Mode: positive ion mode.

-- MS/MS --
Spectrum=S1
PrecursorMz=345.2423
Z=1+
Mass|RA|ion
81.071|13|C6H9+
95.086|10|C7H11+
97.101|5|C7H13+
109.102|7|C8H13+
123.117|8|C9H15+
130.069|5|
137.060|100|C8H9O2+
161.096|13|C11H13O+ (loss of C11H20O2)
163.075|30|C10H11O2+ (loss of C12H22O)
175.112|8|C12H15O+ (loss of C10H18O2)
177.091|82|C11H13O2+ (loss of C11H20O)
189.091|7|C12H13O2+ (loss of C10H20O)
191.106|47|C12H15O2+ (loss of C10H18O)
207.802|5|
217.123|10|C14H17O2+ (loss of C8H16O)
222.886|6|
237.014|5|
244.294|6|
345.242|18|C22H33O3+ (precursor)
Result: Composition C22H33O3+; not identified further. Elutes at 387 s.

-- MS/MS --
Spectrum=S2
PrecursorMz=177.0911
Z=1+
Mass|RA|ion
51.046|1|
58.066|3|
73.915|1|
79.055|2|C6H7+ (loss of C5H6O2)
81.070|1|C6H9+ (loss of C5H4O2)
83.013|2|C4H3O2+ (loss of C7H10)
91.055|3|C7H7+ (loss of C4H6O2)
93.070|3|C7H9+ (loss of C4H4O2)
95.086|2|C7H11+ (loss of C4H2O2)
102.915|1|
107.086|3|C8H11+ (loss of C3H2O2)
115.128|1|
118.042|2|
119.049|6|C8H7O+ (loss of C3H6O)
121.065|11|C8H9O+ (loss of C3H4O)
121.101|4|C9H13+ (loss of C2O2)
149.096|20|C10H13O+ (loss of CO)
159.081|5|C11H11O+ (loss of H2O)
162.068|3|C10H10O2+•
172.953|2|
177.091|100|C11H13O2+ (precursor)
Result: Composition C11H13O2+; not identified further. Elutes at 388 s.

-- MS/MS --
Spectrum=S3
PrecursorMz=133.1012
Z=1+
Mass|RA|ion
60.930|2|
79.055|3|
86.097|4|
89.003|5|
91.055|56|C7H7+ (loss of C3H6)
98.007|4|
105.070|92|C8H9+ (loss of C2H4)
131.086|7|
133.101|100|C10H13+ (precursor)
Result: Composition C10H13+; not identified further. Elutes at 388 s.

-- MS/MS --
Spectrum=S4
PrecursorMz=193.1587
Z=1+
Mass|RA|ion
58.066|8|
67.055|11|C5H7+ (loss of C8H14O)
69.071|7|C5H9+ (loss of C8H12O)
71.050|5|C4H7O+ (loss of C9H14)
79.055|6|C6H7+ (loss of C7H14O)
81.071|23|C6H9+ (loss of C7H12O)
83.086|4|C6H11+ (loss of C7H10O)
85.065|4|C5H9O+ (loss of C8H12)
91.055|6|C7H7+ (loss of C6H14O)
93.070|15|C7H9+ (loss of C6H12O)
95.086|43|C7H11+ (loss of C6H10O)
99.081|6|C6H11O+ (loss of C7H10)
105.070|12|C8H9+ (loss of C5H12O)
107.086|15|C8H11+ (loss of C5H10O)
109.102|22|C8H13+ (loss of C5H8O)
119.086|26|C9H11+ (loss of C4H10O)
121.102|10|C9H13+ (loss of C4H8O)
123.081|6|C8H11O+ (loss of C5H10)
133.101|29|C10H13+ (loss of C3H8O)
135.044|29|
135.117|10|C10H15+ (loss of C3H6O)
137.096|6|C9H13O+ (loss of C4H8)
147.117|17|C11H15+ (loss of C2H6O)
149.132|17|C11H17+ (loss of C2H4O)
175.148|75|C13H19+ (loss of H2O)
176.152|6|
189.044|5|
193.159|100|C13H21O+ (precursor)
Result: Composition C13H21O+; not identified further. Elutes at 389 s.

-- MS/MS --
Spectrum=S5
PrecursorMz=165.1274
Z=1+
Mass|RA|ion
67.055|46|C5H7+ (loss of C6H10O)
69.071|5|C5H9+ (loss of C6H8O)
79.055|9|C6H7+ (loss of C5H10O)
81.070|65|C6H9+ (loss of C5H8O)
83.050|3|C5H7O+ (loss of C6H10)
83.061|3|
91.055|10|C7H7+ (loss of C4H10O)
93.070|11|C7H9+ (loss of C4H8O)
95.086|41|C7H11+ (loss of C4H6O)
105.070|20|C8H9+ (loss of C3H8O)
107.061|5|
107.086|11|C8H11+ (loss of C3H6O)
109.065|5|C7H9O+ (loss of C4H8)
109.102|26|C8H13+ (loss of C3H4O)
115.964|9|
116.973|3|
119.086|20|C9H11+ (loss of C2H6O)
121.101|30|C9H13+ (loss of C2H4O)
122.105|4|
123.080|3|C8H11O+ (loss of C3H6)
123.117|8|C9H15+ (loss of C2H2O)
124.087|8|
133.975|4|
137.096|10|C9H13O+ (loss of C2H4)
147.117|63|C11H15+ (loss of H2O)
148.087|6|
148.120|4|
165.127|100|C11H17O+ (precursor)
Result: Composition C11H17O+; not identified further. Elutes at 389 s.

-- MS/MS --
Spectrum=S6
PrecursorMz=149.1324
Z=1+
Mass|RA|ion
55.055|3|C4H7+ (loss of C7H10)
65.039|3|C5H5+ (loss of C6H12)
67.055|10|C5H7+ (loss of C6H10)
67.936|2|
69.071|10|C5H9+ (loss of C6H8)
79.055|17|C6H7+ (loss of C5H10)
81.070|32|C6H9+ (loss of C5H8)
82.074|2|
83.086|3|C6H11+ (loss of C5H6)
91.055|5|C7H7+ (loss of C4H10)
93.070|66|C7H9+ (loss of C4H8)
94.074|3|
95.050|2|
95.086|6|C7H11+ (loss of C4H6)
105.070|5|C8H9+ (loss of C3H8)
106.074|2|
107.086|53|C8H11+ (loss of C3H6)
108.089|2|
119.086|2|
120.089|2|
121.028|8|
121.101|34|C9H13+ (loss of C2H4)
126.972|3|
140.951|2|
149.133|100|C11H17+ (precursor)
Result: Composition C11H17+; not identified further. Elutes at 389 s.

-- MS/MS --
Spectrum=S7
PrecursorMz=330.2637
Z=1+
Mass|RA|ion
55.055|4|C4H7+
57.071|6|C4H9+
67.055|5|C5H7+
69.071|7|C5H9+
76.040|100|C2H6NO2+
79.907|3|
81.071|12|C6H9+
83.086|7|C6H11+
93.071|5|C7H9+
95.086|8|C7H11+
97.065|7|C6H9O+
97.102|9|C7H13+
109.102|4|C8H13+
121.101|13|C9H13+
123.117|5|C9H15+
135.117|10|C10H15+ (loss of C8H21NO4)
149.132|5|C11H17+ (loss of C7H19NO4)
192.887|4|
219.211|8|C16H27+ (loss of C2H9NO4)
237.220|6|
312.254|13|C18H34NO3+ (loss of H2O)
313.305|4|
Result: [M+H]+, C18H35NO4, C(CCCCCC)CCCCCCC(O)CC(=O)NCC(=O)O, 3-hydroxyhexadecanoyl glycine [level 2] Chain isomers are possible. (Organic acids and derivatives > Carboxylic acids and derivatives). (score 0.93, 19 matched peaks). Elutes at 390 s.

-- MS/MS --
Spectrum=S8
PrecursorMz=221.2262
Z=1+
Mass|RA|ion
57.071|10|C4H9+ (loss of C12H20)
67.055|46|C5H7+ (loss of C11H22)
69.070|13|C5H9+ (loss of C11H20)
71.086|5|C5H11+ (loss of C11H18)
81.070|94|C6H9+ (loss of C10H20)
83.086|11|C6H11+ (loss of C10H18)
93.070|6|C7H9+ (loss of C9H20)
95.086|100|C7H11+ (loss of C9H18)
97.102|7|C7H13+ (loss of C9H16)
105.070|6|
107.086|8|C8H11+ (loss of C8H18)
109.102|65|C8H13+ (loss of C8H16)
119.086|7|
121.101|7|C9H13+ (loss of C7H16)
123.117|41|C9H15+ (loss of C7H14)
133.101|8|
135.117|5|C10H15+ (loss of C6H14)
137.132|25|C10H17+ (loss of C6H12)
147.117|9|
151.148|13|C11H19+ (loss of C5H10)
161.133|8|
165.164|11|C12H21+ (loss of C4H8)
175.028|6|
179.180|5|C13H23+ (loss of C3H6)
199.064|12|
203.179|26|
217.075|14|
221.226|36|C16H29+ (precursor)
Result: Composition C16H29+; not identified further. Elutes at 390 s.

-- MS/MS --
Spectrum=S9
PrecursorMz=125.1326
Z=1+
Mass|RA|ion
55.055|23|C4H7+ (loss of C5H10)
56.966|6|
57.071|7|C4H9+ (loss of C5H8)
67.055|3|
69.071|100|C5H9+ (loss of C4H8)
70.074|2|
81.070|3|
83.050|3|
83.086|21|C6H11+ (loss of C3H6)
84.045|3|
84.960|59|
102.971|15|
116.972|4|
120.981|8|
Result: Composition C9H17+; not identified further. Elutes at 391 s.

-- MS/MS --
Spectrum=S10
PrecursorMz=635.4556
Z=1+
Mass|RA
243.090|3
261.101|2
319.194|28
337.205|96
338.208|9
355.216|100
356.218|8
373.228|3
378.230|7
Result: Unassigned. Elutes at 391 s.

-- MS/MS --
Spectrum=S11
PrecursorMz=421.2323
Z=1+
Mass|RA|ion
59.056|2|
93.070|2|C7H9+
137.952|2|
141.089|3|C6H14NaO2+
146.982|47|C2H5NaO4P+
190.845|2|
203.044|7|C6H13NaO4P+
221.055|14|C6H15NaO5P+
292.129|3|
321.144|33|C12H27NaO6P+ (loss of C6H12O)
358.160|2|
369.319|3|
421.233|100|C18H39NaO7P+ (precursor)
Result: C18H39NaO7P+; most likely C18H39O7P as [M+Na]+. No structure assigned. Class: Organic phosphoric acids and derivatives. Elutes at 394 s.
Ranked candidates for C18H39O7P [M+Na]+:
- 0.17 Tri(butoxyethyl)phosphate, CCCCOCCOP(=O)(OCCOCCCC)OCCOCCCC
- 0.83 something else

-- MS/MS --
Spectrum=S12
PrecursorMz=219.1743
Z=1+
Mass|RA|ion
57.071|16|C4H9+ (loss of C11H14O)
69.059|3|
93.070|13|C7H9+ (loss of C8H14O)
105.070|5|C8H9+ (loss of C7H14O)
107.086|8|C8H11+ (loss of C7H12O)
109.101|5|C8H13+ (loss of C7H10O)
121.102|12|C9H13+ (loss of C6H10O)
135.117|7|C10H15+ (loss of C5H8O)
145.101|6|C11H13+ (loss of C4H10O)
159.117|6|C12H15+ (loss of C3H8O)
163.112|5|C11H15O+ (loss of C4H8)
201.165|7|C15H21+ (loss of H2O)
219.174|100|C15H23O+ (precursor)
Result: Composition C15H23O+; not identified further. Elutes at 395 s.
Ranked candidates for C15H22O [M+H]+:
- 0.11 Curlone, C=C1C=CC(C(C)CC(=O)C=C(C)C)CC1
- 0.89 something else

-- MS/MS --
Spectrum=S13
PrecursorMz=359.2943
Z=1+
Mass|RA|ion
67.055|17|C5H7+
81.070|51|C6H9+
83.086|12|C6H11+
93.070|23|C7H9+
95.086|65|C7H11+
107.086|36|C8H11+
109.102|45|C8H13+
121.101|50|C9H13+
123.117|17|C9H15+
133.101|15|C10H13+
135.117|74|C10H15+
147.117|13|C11H15+
149.132|64|C11H17+
153.091|10|C9H13O2+
161.132|12|C12H17+ (loss of C12H22O2)
163.148|34|C12H19+ (loss of C12H20O2)
175.148|13|C13H19+ (loss of C11H20O2)
177.127|12|C12H17O+ (loss of C12H22O)
177.164|16|C13H21+ (loss of C11H18O2)
181.122|16|C11H17O2+ (loss of C13H22)
189.164|13|C14H21+ (loss of C10H18O2)
195.138|27|C12H19O2+ (loss of C12H20)
203.179|10|C15H23+ (loss of C9H16O2)
209.153|10|C13H21O2+ (loss of C11H18)
235.169|10|C15H23O2+ (loss of C9H16)
249.185|15|C16H25O2+ (loss of C8H14)
263.201|11|C17H27O2+ (loss of C7H12)
359.294|100|C24H39O2+ (precursor)
Result: [M+H-H2O]+, C24H40O3, CC(CCC(=O)O)C1CCC2C3CCC4CC(O)CCC4(C)C3CCC12C, Lithocholic acid [level 2]. Elutes at 397 s.

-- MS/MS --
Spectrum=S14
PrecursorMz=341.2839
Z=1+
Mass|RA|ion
81.070|15|C6H9+
85.065|12|C5H9O+
95.086|13|C7H11+
107.086|10|C8H11+
109.101|10|C8H13+
119.086|6|C9H11+
121.101|7|C9H13+
123.116|5|C9H15+
135.117|16|C10H15+
145.101|7|C11H13+ (loss of C13H24O)
147.117|7|C11H15+ (loss of C13H22O)
149.133|11|C11H17+ (loss of C13H20O)
159.117|12|C12H15+ (loss of C12H22O)
161.133|8|C12H17+ (loss of C12H20O)
173.132|8|C13H17+ (loss of C11H20O)
175.148|7|C13H19+ (loss of C11H18O)
187.148|8|C14H19+ (loss of C10H18O)
199.149|6|C15H19+ (loss of C9H18O)
201.164|7|C15H21+ (loss of C9H16O)
213.164|14|C16H21+ (loss of C8H16O)
227.179|10|
229.196|9|C17H25+ (loss of C7H12O)
241.195|7|C18H25+ (loss of C6H12O)
253.194|5|
267.211|5|C20H27+ (loss of C4H10O)
323.273|71|C24H35+ (loss of H2O)
324.277|8|
341.284|100|C24H37O+ (precursor)
Result: Composition C24H37O+; not identified further. Class: Steroids and steroid derivatives. Elutes at 398 s.
Ranked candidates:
- 0.04 CC(CCC=O)C1CCC2C3CCC4CC(O)CCC4(C)C3=CCC12C as [M+H-H2O]+
- 0.03 CC(=O)CCCC1CCC2C3CC=C4CC(O)CCC4(C)C3CCC12C as [M+H-H2O]+
- 0.03 Lithocholic acid, CC(CCC(=O)O)C1CCC2C3CCC4CC(O)CCC4(C)C3CCC12C as [M+H-2H2O]+
- 0.90 something else

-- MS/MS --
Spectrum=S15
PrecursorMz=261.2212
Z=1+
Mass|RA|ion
55.055|7|C4H7+
67.055|10|C5H7+ (loss of C13H22O)
69.070|8|C5H9+ (loss of C13H20O)
71.086|20|C5H11+ (loss of C13H18O)
79.055|8|C6H7+ (loss of C12H22O)
81.070|18|C6H9+ (loss of C12H20O)
91.055|12|C7H7+ (loss of C11H22O)
93.070|9|C7H9+ (loss of C11H20O)
95.086|18|C7H11+ (loss of C11H18O)
99.081|20|C6H11O+ (loss of C12H18)
105.070|12|C8H9+ (loss of C10H20O)
107.086|11|C8H11+ (loss of C10H18O)
119.086|13|C9H11+ (loss of C9H18O)
121.101|15|C9H13+ (loss of C9H16O)
131.086|17|C10H11+ (loss of C8H18O)
133.101|14|C10H13+ (loss of C8H16O)
135.117|15|C10H15+ (loss of C8H14O)
145.101|17|C11H13+ (loss of C7H16O)
147.117|59|C11H15+ (loss of C7H14O)
149.132|11|C11H17+ (loss of C7H12O)
161.133|11|C12H17+ (loss of C6H12O)
163.112|7|C11H15O+ (loss of C7H14)
163.148|10|C12H19+ (loss of C6H10O)
173.132|12|C13H17+ (loss of C5H12O)
187.148|19|C14H19+ (loss of C4H10O)
201.164|8|C15H21+ (loss of C3H8O)
243.211|38|C18H27+ (loss of H2O)
261.221|100|C18H29O+ (precursor)
Result: Composition C18H29O+; not identified further. Class: Fatty Acyls. Elutes at 402 s.

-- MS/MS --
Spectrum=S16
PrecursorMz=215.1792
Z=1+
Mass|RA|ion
81.071|5|C6H9+ (loss of C10H14)
83.086|2|C6H11+ (loss of C10H12)
91.055|2|C7H7+ (loss of C9H16)
93.070|3|C7H9+ (loss of C9H14)
95.086|7|C7H11+ (loss of C9H12)
105.070|7|C8H9+ (loss of C8H14)
107.086|8|C8H11+ (loss of C8H12)
109.101|4|C8H13+ (loss of C8H10)
119.086|12|C9H11+ (loss of C7H12)
121.101|9|C9H13+ (loss of C7H10)
131.085|3|C10H11+ (loss of C6H12)
132.845|2|
133.101|12|C10H13+ (loss of C6H10)
135.117|3|C10H15+ (loss of C6H8)
139.928|2|
145.101|8|C11H13+ (loss of C5H10)
157.026|4|
159.117|12|C12H15+ (loss of C4H8)
173.133|7|C13H17+ (loss of C3H6)
173.189|2|
187.148|3|C14H19+ (loss of C2H4)
215.179|100|C16H23+ (precursor)
Result: Composition C16H23+; not identified further. Elutes at 402 s.

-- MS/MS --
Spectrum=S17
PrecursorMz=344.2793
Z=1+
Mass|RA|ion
57.071|7|C4H9+
60.938|3|
67.055|4|C5H7+
69.071|11|C5H9+
76.040|100|C2H6NO2+
81.070|9|C6H9+
83.086|10|C6H11+
95.086|7|C7H11+
97.065|6|C6H9O+
97.102|11|C7H13+
111.117|5|C8H15+
118.115|4|
121.102|10|C9H13+
123.117|5|C9H15+
135.118|7|C10H15+
149.133|5|C11H17+ (loss of C8H21NO4)
183.157|4|
303.338|4|
325.281|8|
326.269|16|C19H36NO3+ (loss of H2O)
Result: Composition C19H38NO4+; not identified further. Class: Carboxylic acids and derivatives. Elutes at 405 s.

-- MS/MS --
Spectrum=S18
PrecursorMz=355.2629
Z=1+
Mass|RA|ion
60.055|5|
65.972|4|
79.911|4|
91.058|22|
95.086|7|C7H11+
107.086|8|C8H11+
121.101|12|C9H13+
133.101|9|C10H13+
135.117|9|C10H15+
137.133|5|C10H17+
145.101|7|C11H13+
147.117|7|C11H15+
157.101|6|C12H13+ (loss of C12H22O2)
159.117|10|C12H15+ (loss of C12H20O2)
185.133|8|C14H17+ (loss of C10H18O2)
213.164|7|C16H21+ (loss of C8H14O2)
227.179|8|C17H23+ (loss of C7H12O2)
262.207|5|
267.210|5|C20H27+ (loss of C4H8O2)
285.221|7|C20H29O+ (loss of C4H6O)
319.242|14|C24H31+ (loss of 2 H2O)
337.252|44|C24H33O+ (loss of H2O)
355.263|100|C24H35O2+ (precursor)
Result: Composition C24H35O2+; not identified further. Class: Steroids and steroid derivatives. Elutes at 407 s.
Ranked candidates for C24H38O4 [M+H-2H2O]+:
- 0.13 7alpha-hydroxy-3-oxo-5beta-cholan-24-oate, CC(CCC(=O)O)C1CCC2C3C(O)CC4CC(=O)CCC4(C)C3CCC12C
- 0.10 12alpha-hydroxy-3-oxo-5beta-cholan-24-oate, CC(CCC(=O)O)C1CCC2C3CCC4CC(=O)CCC4(C)C3CC(O)C12C
- 0.04 6beta-Hydroxy-3-oxo-5beta-cholan-24-oic Acid, CC(CCC(=O)O)C1CCC2C3CC(O)C4CC(=O)CCC4(C)C3CCC12C
- 0.73 something else

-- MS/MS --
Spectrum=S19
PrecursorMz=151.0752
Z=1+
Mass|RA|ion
55.055|1|
67.055|8|C5H7+ (loss of C4H4O2)
68.943|2|
69.034|1|
81.070|4|C6H9+ (loss of C3H2O2)
83.050|1|
91.054|1|
91.894|1|
93.070|3|C7H9+ (loss of C2H2O2)
95.050|2|C6H7O+ (loss of C3H4O)
95.086|25|C7H11+ (loss of C2O2)
97.010|1|
100.025|1|
105.070|4|C8H9+ (loss of CH2O2)
107.086|3|C8H11+ (loss of CO2)
108.089|1|
109.101|2|
111.020|1|
118.943|1|
123.081|33|C8H11O+ (loss of CO)
124.084|2|
132.974|1|
133.101|1|
145.822|1|
149.056|1|
151.075|100|C9H11O2+ (precursor)
Result: Composition C9H11O2+; not identified further. Elutes at 408 s.

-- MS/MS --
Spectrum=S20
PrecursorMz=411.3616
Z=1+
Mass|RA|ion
52.893|3|
57.046|3|
69.070|7|C5H9+
81.070|11|C6H9+
95.086|12|C7H11+
109.102|10|C8H13+
123.117|4|C9H15+
149.096|100|C10H13O+
161.133|4|
163.148|4|C12H19+
239.111|4|
303.344|4|
411.367|4|C29H47O+ (precursor)
Result: Composition C29H47O+; not identified further. Elutes at 408 s.

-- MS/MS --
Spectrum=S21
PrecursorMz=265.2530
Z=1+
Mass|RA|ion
55.055|18|C4H7+
57.071|23|C4H9+
67.055|18|C5H7+ (loss of C13H26O)
69.071|69|C5H9+ (loss of C13H24O)
71.086|9|C5H11+ (loss of C13H22O)
79.055|11|C6H7+ (loss of C12H26O)
81.071|43|C6H9+ (loss of C12H24O)
83.086|56|C6H11+ (loss of C12H22O)
93.070|21|C7H9+ (loss of C11H24O)
95.086|69|C7H11+ (loss of C11H22O)
97.065|7|C6H9O+ (loss of C12H24)
97.102|48|C7H13+ (loss of C11H20O)
107.086|20|C8H11+ (loss of C10H22O)
109.102|37|C8H13+ (loss of C10H20O)
111.081|9|C7H11O+ (loss of C11H22)
111.117|15|C8H15+ (loss of C10H18O)
121.101|28|C9H13+ (loss of C9H20O)
122.874|7|
123.117|18|C9H15+ (loss of C9H18O)
125.096|8|C8H13O+ (loss of C10H20)
135.117|38|C10H15+ (loss of C8H18O)
135.126|7|
137.133|12|C10H17+ (loss of C8H16O)
149.132|29|C11H17+ (loss of C7H16O)
163.148|17|C12H19+ (loss of C6H14O)
177.164|9|C13H21+ (loss of C5H12O)
247.242|49|C18H31+ (loss of H2O)
265.252|100|C18H33O+ (precursor)
Result: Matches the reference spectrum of FA 18:1: C18H34O2, ion [M+H-H2O]+. Belongs to fatty acid. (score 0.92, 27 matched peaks). Elutes at 409 s.

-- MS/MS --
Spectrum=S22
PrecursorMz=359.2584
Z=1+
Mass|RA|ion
67.055|7|C5H7+
69.071|6|C5H9+
81.070|17|C6H9+
83.086|6|C6H11+
93.070|6|C7H9+
95.086|31|C7H11+
97.101|5|C7H13+
107.086|14|C8H11+
109.101|15|C8H13+
121.101|16|C9H13+
123.117|7|C9H15+
135.081|8|C9H11O+
135.117|16|C10H15+
149.133|16|C11H17+
151.075|58|C9H11O2+
163.112|6|C11H15O+ (loss of C12H20O2)
163.148|7|C12H19+ (loss of C11H16O3)
173.096|5|C12H13O+ (loss of C11H22O2)
175.112|23|C12H15O+ (loss of C11H20O2)
177.091|29|C11H13O2+ (loss of C12H22O)
187.111|6|C13H15O+ (loss of C10H20O2)
189.128|11|C13H17O+ (loss of C10H18O2)
191.107|100|C12H15O2+ (loss of C11H20O)
192.110|8|
195.138|6|C12H19O2+ (loss of C11H16O)
205.122|34|C13H17O2+ (loss of C10H18O)
313.252|6|C22H33O+ (loss of CH2O2)
359.260|17|C23H35O3+ (precursor)
Result: Composition C23H35O3+; not identified further. Elutes at 410 s.

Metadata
Organism or sample type: Rattus norvegicus
Mass spectrometer: Q Exactive
Treatment: prebiotic diet (GOS and polydextrose)
Extract: methanol-water methanol-water (1:1)
Method: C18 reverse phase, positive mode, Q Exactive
Material: feces
Latitude and longitude as deposited: 42.06 N, 87.67 W
Sleep: sleep deprivation
Time: time point 3
Strain: Sprague Dawley
Data set: ONR Primary - Stool and Plasma
